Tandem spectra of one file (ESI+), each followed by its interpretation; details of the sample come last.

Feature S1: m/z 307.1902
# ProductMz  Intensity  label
85.0654  313  C5H9O+
93.0704  265  C7H9+
95.0860  335  C7H11+
99.0446  335  C5H7O2+
111.0808  999  C7H11O+
123.1170  190  C9H15+
135.0806  242  C9H11O+
149.0962  811  C10H13O+
151.1118  432  C10H15O+
159.1170  189  C12H15+
173.1326  195  C13H17+
187.1120  195  C13H15O+
205.1226  220  C13H17O2+
243.1382  219  C16H19O2+
261.1487  245  C16H21O3+
289.1439  262
289.1798  565  C18H25O3+
307.1905  599  precursor
Call: The ion is C18H27O4+. It comes off at 7.5 min.

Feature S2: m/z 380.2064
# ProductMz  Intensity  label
84.0813  129
171.1167  156  C13H15+
239.1429  131  C17H19O+
253.1587  126  C18H21O+
257.1534  192  C17H21O2+
271.1695  250  C18H23O2+
281.1536  171  C19H21O2+
285.1487  214  C18H21O3+
299.1642  468  C19H23O3+
303.1591  238  C18H23O4+
317.1379  167
317.1750  548  C19H25O4+
327.1593  402  C20H23O4+
345.1331  163
345.1698  999  C20H25O5+
363.1421  237
363.1805  855  C20H27O6+
380.2090  207  precursor
Call: C20H30NO6+; most likely C20H26O6 as [M+NH4]+. No structure assigned. It comes off at 7.5 min.

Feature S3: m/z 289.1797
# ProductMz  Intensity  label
135.0805  119  C9H11O+
149.0962  575  C10H13O+
159.1167  93  C12H15+
161.0962  101  C11H13O+
173.0963  128  C12H13O+
185.1326  149  C14H17+
187.1115  133  C13H15O+
189.1276  98  C13H17O+
201.1273  116  C14H17O+
213.1273  292  C15H17O+
229.1218  102
229.1584  126  C16H21O+
231.1380  444  C15H19O2+
243.1379  231  C16H19O2+
243.1743  95  C17H23O+
271.1337  130
271.1694  298  C18H23O2+
289.1800  999  precursor
Call: The ion is C18H25O3+. It comes off at 7.5 min.

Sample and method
MS platform: Q Exactive
Preparation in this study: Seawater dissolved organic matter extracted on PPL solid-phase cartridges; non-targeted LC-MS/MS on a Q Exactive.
Run type: pooled QC
Dataset: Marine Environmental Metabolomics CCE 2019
